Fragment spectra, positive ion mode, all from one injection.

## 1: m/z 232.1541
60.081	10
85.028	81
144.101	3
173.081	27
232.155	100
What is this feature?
Ion formula C11H22NO4+; adduct and structure open. Likely class: Fatty Acyls. Eluted at 2.7 min.
Peak assignments: 232.155: C11H22NO4+ (precursor) | 173.081: C8H13O4+ (loss of C3H9N) | 144.101: C7H14NO2+ (loss of C4H8O2) | 85.028: C4H5O2+ (loss of C7H17NO2) | 60.081: C3H10N+ (loss of C8H12O4)

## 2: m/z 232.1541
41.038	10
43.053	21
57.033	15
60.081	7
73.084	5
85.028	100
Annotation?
Ion formula C11H22NO4+; adduct and structure open. Likely class: Fatty Acyls. Eluted at 2.7 min.
Peak assignments: 85.028: C4H5O2+ (loss of C7H17NO2) | 60.081: C3H10N+ (loss of C8H12O4) | 57.033: C3H5O+ (loss of C8H17NO3) | 43.053: C3H7+ (loss of C8H15NO4) | 41.038: C3H5+ (loss of C8H17NO4)

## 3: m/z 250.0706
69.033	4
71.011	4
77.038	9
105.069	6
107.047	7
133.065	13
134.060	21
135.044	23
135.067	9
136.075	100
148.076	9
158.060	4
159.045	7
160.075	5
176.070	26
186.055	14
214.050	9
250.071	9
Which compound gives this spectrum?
Ion formula C12H12NO5+; adduct and structure open. Eluted at 2.7 min.
Peak assignments: 250.071: C12H12NO5+ (precursor) | 214.050: C12H8NO3+ (loss of 2 H2O) | 186.055: C11H8NO2+ (loss of CH2O2 + H2O) | 176.070: C10H10NO2+ (loss of C2H2O3) | 160.075: C10H10NO+ (loss of C2H2O4) | 159.045: C10H7O2+ (loss of C2H5NO3) | 158.060: C10H8NO+ (loss of C2H4O4) | 148.076: C9H10NO+ (loss of C3H2O4) | 136.075: C8H10NO+ (loss of C4H2O4) | 135.044: C8H7O2+ (loss of C4H5NO3) | 134.060: C8H8NO+ (loss of C4H4O4) | 133.065: C9H9O+ (loss of C3H3NO4) | 77.038: C6H5+ (loss of C6H7NO5) | 69.033: C4H5O+ (loss of C8H7NO4)

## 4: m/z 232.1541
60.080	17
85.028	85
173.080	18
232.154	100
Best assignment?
Lipid CAR 4:0 (C11H22NO4, [M]+), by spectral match. Eluted at 2.8 min.
Peak assignments: 232.154: C11H22NO4+ (precursor) | 173.080: C8H13O4+ (loss of C3H9N) | 85.028: C4H5O2+ (loss of C7H17NO2) | 60.080: C3H10N+ (loss of C8H12O4)

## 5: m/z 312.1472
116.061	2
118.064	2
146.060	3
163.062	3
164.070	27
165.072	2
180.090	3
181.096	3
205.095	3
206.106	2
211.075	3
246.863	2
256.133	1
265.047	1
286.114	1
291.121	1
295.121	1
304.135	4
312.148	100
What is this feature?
Unassigned. Eluted at 2.8 min.

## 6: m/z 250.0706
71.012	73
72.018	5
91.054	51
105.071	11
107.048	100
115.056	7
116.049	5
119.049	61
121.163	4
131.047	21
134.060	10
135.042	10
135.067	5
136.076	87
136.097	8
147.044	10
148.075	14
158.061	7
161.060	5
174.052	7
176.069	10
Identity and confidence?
Best ion formula, uncertain: C12H12NO5+. Eluted at 2.8 min.
Peak assignments: 161.060: C10H9O2+ (loss of C2H3NO3) | 148.075: C9H10NO+ (loss of C3H2O4) | 147.044: C9H7O2+ (loss of C3H5NO3) | 136.076: C8H10NO+ (loss of C4H2O4) | 134.060: C8H8NO+ (loss of C4H4O4) | 119.049: C8H7O+ (loss of C4H5NO4) | 116.049: C8H6N+ (loss of C4H6O5) | 107.048: C7H7O+ (loss of C5H5NO4) | 91.054: C7H7+ (loss of C5H5NO5) | 71.012: C3H3O2+ (loss of C9H9NO3)

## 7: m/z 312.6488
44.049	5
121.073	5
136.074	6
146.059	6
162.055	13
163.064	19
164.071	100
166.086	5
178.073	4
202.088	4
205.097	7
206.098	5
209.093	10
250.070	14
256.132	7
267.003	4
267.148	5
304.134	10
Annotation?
Unassigned. Eluted at 2.8 min.

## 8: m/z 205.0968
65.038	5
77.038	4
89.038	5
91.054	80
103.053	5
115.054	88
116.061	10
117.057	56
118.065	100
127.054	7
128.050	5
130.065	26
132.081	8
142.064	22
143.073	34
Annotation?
Level 2: Tryptophan | C11H12N2O2 | [M+H]+ | NC(Cc1c[nH]c2ccccc12)C(=O)O. Belongs to Indoles and derivatives. Eluted at 2.8 min.
Peak assignments: 143.073: C10H9N+• | 142.064: C10H8N+ (loss of CH5NO2) | 132.081: C9H10N+ from *Cc1c[nH]c2ccccc12 | 130.065: C9H8N+ indolylmethyl (quinolinium) | 128.050: C9H6N+ (loss of C2H7NO2) | 127.054: C10H7+ (loss of CH6N2O2) | 118.065: C8H8N+ from *c1c[nH]c2ccccc12 | 117.057: C8H7N+• | 116.061: C9H8+• | 115.054: C9H7+ (loss of C2H6N2O2) | 103.053: C8H7+ (loss of C3H6N2O2) | 91.054: C7H7+ (loss of C4H6N2O2) | 89.038: C7H5+ (loss of C4H8N2O2) | 77.038: C6H5+ phenyl | 65.038: C5H5+ (loss of C6H8N2O2)

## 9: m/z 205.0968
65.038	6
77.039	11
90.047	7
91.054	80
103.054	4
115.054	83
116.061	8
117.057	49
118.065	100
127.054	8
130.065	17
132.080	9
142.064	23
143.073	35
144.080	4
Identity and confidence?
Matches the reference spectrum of Tryptophan. Formula C11H12N2O2, ion [M+H]+, structure NC(Cc1c[nH]c2ccccc12)C(=O)O. Compound class: Indoles and derivatives. Eluted at 2.8 min.
Peak assignments: 144.080: C10H10N+ (loss of CH3NO2) | 143.073: C10H9N+• | 142.064: C10H8N+ (loss of CH5NO2) | 132.080: C9H10N+ from *Cc1c[nH]c2ccccc12 | 130.065: C9H8N+ indolylmethyl (quinolinium) | 127.054: C10H7+ (loss of CH6N2O2) | 118.065: C8H8N+ from *c1c[nH]c2ccccc12 | 117.057: C8H7N+• | 115.054: C9H7+ (loss of C2H6N2O2) | 103.054: C8H7+ (loss of C3H6N2O2) | 91.054: C7H7+ (loss of C4H6N2O2) | 77.039: C6H5+ phenyl | 65.038: C5H5+ (loss of C6H8N2O2)

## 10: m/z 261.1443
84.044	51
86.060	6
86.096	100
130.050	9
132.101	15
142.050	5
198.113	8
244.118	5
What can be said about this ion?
Neutral formula C11H20N2O5 ([M+H]+); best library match gamma-Glutamylleucine, SMILES CC(C)CC(NC(=O)CCC(N)C(=O)O)C(=O)O. Regioisomers cannot be ruled out by MS2. Eluted at 2.8 min.
Peak assignments: 244.118: C11H18NO5+ (loss of NH3) | 198.113: C10H16NO3+ (loss of CH5NO2) | 142.050: C6H8NO3+ (loss of C5H13NO2) | 132.101: C6H14NO2+ (loss of C5H7NO3) | 130.050: C5H8NO3+ (loss of C6H13NO2) | 86.096: C5H12N+ (loss of C6H9NO5) | 86.060: C4H8NO+ (loss of C7H13NO4) | 84.044: C4H6NO+ (loss of C7H15NO4)

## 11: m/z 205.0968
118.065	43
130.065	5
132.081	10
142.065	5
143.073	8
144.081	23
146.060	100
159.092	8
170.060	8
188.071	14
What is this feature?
Tryptophan, C11H12N2O2, [M+H]+, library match (level 2). SMILES NC(Cc1c[nH]c2ccccc12)C(=O)O. Class: Organoheterocyclic compounds > Indoles and derivatives. Eluted at 2.8 min.
Peak assignments: 188.071: C11H10NO2+ (loss of NH3) | 170.060: C11H8NO+ (loss of H2O + NH3) | 159.092: C10H11N2+ tryptophan immonium | 146.060: C9H8NO+ (loss of C2H5NO) | 144.081: C10H10N+ (loss of CH3NO2) | 142.065: C10H8N+ (loss of CH5NO2) | 132.081: C9H10N+ from *Cc1c[nH]c2ccccc12 | 130.065: C9H8N+ indolylmethyl (quinolinium) | 118.065: C8H8N+ from *c1c[nH]c2ccccc12

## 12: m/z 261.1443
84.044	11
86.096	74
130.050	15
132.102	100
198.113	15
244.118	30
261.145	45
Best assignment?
C11H20N2O5, seen as [M+H]+. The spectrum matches gamma-Glutamylleucine, O=C(CCC(N)C(=O)O)NC(CC(C)C)C(=O)O (MSI level 2). Regioisomers cannot be ruled out by MS2. Class: Organic acids and derivatives / Carboxylic acids and derivatives. Eluted at 2.8 min.
Peak assignments: 261.145: C11H21N2O5+ (precursor) | 244.118: C11H18NO5+ (loss of NH3) | 198.113: C10H16NO3+ (loss of CH5NO2) | 132.102: C6H14NO2+ (loss of C5H7NO3) | 130.050: C5H8NO3+ (loss of C6H13NO2) | 86.096: C5H12N+ (loss of C6H9NO5) | 84.044: C4H6NO+ (loss of C7H15NO4)

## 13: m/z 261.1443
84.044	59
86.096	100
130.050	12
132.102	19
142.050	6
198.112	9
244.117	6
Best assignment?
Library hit: gamma-Glutamylleucine; C11H20N2O5; [M+H]+; CC(C)CC(NC(=O)CCC(N)C(=O)O)C(=O)O. No standard was run, so an isomer is possible. Compound class: Organic acids and derivatives / Carboxylic acids and derivatives. Eluted at 2.8 min.
Peak assignments: 244.117: C11H18NO5+ (loss of NH3) | 198.112: C10H16NO3+ (loss of CH5NO2) | 142.050: C6H8NO3+ (loss of C5H13NO2) | 132.102: C6H14NO2+ (loss of C5H7NO3) | 130.050: C5H8NO3+ (loss of C6H13NO2) | 86.096: C5H12N+ (loss of C6H9NO5) | 84.044: C4H6NO+ (loss of C7H15NO4)

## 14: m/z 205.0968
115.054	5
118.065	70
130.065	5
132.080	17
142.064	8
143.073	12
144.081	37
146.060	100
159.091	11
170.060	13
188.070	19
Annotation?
[M+H]+, C11H12N2O2, NC(Cc1c[nH]c2ccccc12)C(=O)O, Tryptophan [level 2]. Belongs to Organoheterocyclic compounds / Indoles and derivatives. Eluted at 2.9 min.
Peak assignments: 188.070: C11H10NO2+ (loss of NH3) | 170.060: C11H8NO+ (loss of H2O + NH3) | 159.091: C10H11N2+ tryptophan immonium | 146.060: C9H8NO+ (loss of C2H5NO) | 144.081: C10H10N+ (loss of CH3NO2) | 143.073: C10H9N+• | 142.064: C10H8N+ (loss of CH5NO2) | 132.080: C9H10N+ from *Cc1c[nH]c2ccccc12 | 130.065: C9H8N+ indolylmethyl (quinolinium) | 118.065: C8H8N+ from *c1c[nH]c2ccccc12 | 115.054: C9H7+ (loss of C2H6N2O2)

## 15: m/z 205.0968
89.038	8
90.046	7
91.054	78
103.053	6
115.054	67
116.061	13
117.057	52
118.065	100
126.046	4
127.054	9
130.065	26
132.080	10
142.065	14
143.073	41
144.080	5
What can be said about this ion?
[M+H]+, C11H12N2O2, NC(Cc1c[nH]c2ccccc12)C(=O)O, Tryptophan [level 2]. Eluted at 2.9 min.
Peak assignments: 144.080: C10H10N+ (loss of CH3NO2) | 143.073: C10H9N+• | 142.065: C10H8N+ (loss of CH5NO2) | 132.080: C9H10N+ from *Cc1c[nH]c2ccccc12 | 130.065: C9H8N+ indolylmethyl (quinolinium) | 127.054: C10H7+ (loss of CH6N2O2) | 118.065: C8H8N+ from *c1c[nH]c2ccccc12 | 117.057: C8H7N+• | 115.054: C9H7+ (loss of C2H6N2O2) | 91.054: C7H7+ (loss of C4H6N2O2) | 89.038: C7H5+ (loss of C4H8N2O2)

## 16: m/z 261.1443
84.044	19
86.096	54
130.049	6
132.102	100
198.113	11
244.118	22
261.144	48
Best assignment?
gamma-Glutamylleucine, C11H20N2O5, [M+H]+, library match (level 2). SMILES CC(C)CC(NC(=O)CCC(N)C(=O)O)C(=O)O A positional isomer or stereoisomer could give the same spectrum. Compound class: Organic acids and derivatives > Carboxylic acids and derivatives. Eluted at 2.9 min.
Peak assignments: 261.144: C11H21N2O5+ (precursor) | 244.118: C11H18NO5+ (loss of NH3) | 198.113: C10H16NO3+ (loss of CH5NO2) | 132.102: C6H14NO2+ (loss of C5H7NO3) | 130.049: C5H8NO3+ (loss of C6H13NO2) | 86.096: C5H12N+ (loss of C6H9NO5) | 84.044: C4H6NO+ (loss of C7H15NO4)

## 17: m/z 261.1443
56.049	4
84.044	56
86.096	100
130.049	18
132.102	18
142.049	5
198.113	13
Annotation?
[M+H]+ of gamma-Glutamylleucine (C11H20N2O5); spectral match. CC(C)CC(NC(=O)CCC(N)C(=O)O)C(=O)O A positional isomer or stereoisomer could give the same spectrum. Belongs to Carboxylic acids and derivatives. Eluted at 2.9 min.
Peak assignments: 198.113: C10H16NO3+ (loss of CH5NO2) | 142.049: C6H8NO3+ (loss of C5H13NO2) | 132.102: C6H14NO2+ (loss of C5H7NO3) | 130.049: C5H8NO3+ (loss of C6H13NO2) | 86.096: C5H12N+ (loss of C6H9NO5) | 84.044: C4H6NO+ (loss of C7H15NO4)

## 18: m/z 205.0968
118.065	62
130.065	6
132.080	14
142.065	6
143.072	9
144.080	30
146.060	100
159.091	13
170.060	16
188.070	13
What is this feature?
Putatively Tryptophan (C11H12N2O2, [M+H]+): NC(Cc1c[nH]c2ccccc12)C(=O)O. Compound class: Indoles and derivatives. Eluted at 2.9 min.
Peak assignments: 188.070: C11H10NO2+ (loss of NH3) | 170.060: C11H8NO+ (loss of H2O + NH3) | 159.091: C10H11N2+ tryptophan immonium | 146.060: C9H8NO+ (loss of C2H5NO) | 144.080: C10H10N+ (loss of CH3NO2) | 142.065: C10H8N+ (loss of CH5NO2) | 132.080: C9H10N+ from *Cc1c[nH]c2ccccc12 | 130.065: C9H8N+ indolylmethyl (quinolinium) | 118.065: C8H8N+ from *c1c[nH]c2ccccc12

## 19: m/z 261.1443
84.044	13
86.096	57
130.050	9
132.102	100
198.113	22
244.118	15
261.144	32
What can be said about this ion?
C11H20N2O5, seen as [M+H]+. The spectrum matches gamma-Glutamylleucine, CC(C)CC(NC(=O)CCC(N)C(=O)O)C(=O)O (MSI level 2). Regioisomers cannot be ruled out by MS2. Belongs to Carboxylic acids and derivatives. Eluted at 2.9 min.
Peak assignments: 261.144: C11H21N2O5+ (precursor) | 244.118: C11H18NO5+ (loss of NH3) | 198.113: C10H16NO3+ (loss of CH5NO2) | 132.102: C6H14NO2+ (loss of C5H7NO3) | 130.050: C5H8NO3+ (loss of C6H13NO2) | 86.096: C5H12N+ (loss of C6H9NO5) | 84.044: C4H6NO+ (loss of C7H15NO4)

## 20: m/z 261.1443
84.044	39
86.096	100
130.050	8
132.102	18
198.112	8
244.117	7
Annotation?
Putatively gamma-Glutamylleucine (C11H20N2O5, [M+H]+): CC(C)CC(NC(=O)CCC(N)C(=O)O)C(=O)O No standard was run, so an isomer is possible. (Organic acids and derivatives / Carboxylic acids and derivatives). Eluted at 2.9 min.
Peak assignments: 244.117: C11H18NO5+ (loss of NH3) | 198.112: C10H16NO3+ (loss of CH5NO2) | 132.102: C6H14NO2+ (loss of C5H7NO3) | 130.050: C5H8NO3+ (loss of C6H13NO2) | 86.096: C5H12N+ (loss of C6H9NO5) | 84.044: C4H6NO+ (loss of C7H15NO4)

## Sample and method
Organism: Aspergillus section Flavi
Mass spectrometer: Agilent Quadrupole Time-of-Flight LC/MS
Study design: Twenty-eight Aspergillus section Flavi species, one representative strain each, were grown on CYA agar and extracted to compare their secondary metabolite profiles. LC-MS/MS with molecular networking and in-house dereplication was used to map chemodiversity against taxonomy.
Extract: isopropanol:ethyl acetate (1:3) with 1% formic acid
Medium: Czapek yeast agar (CYA)
Material: agar culture plugs
Time: 7 days
Title: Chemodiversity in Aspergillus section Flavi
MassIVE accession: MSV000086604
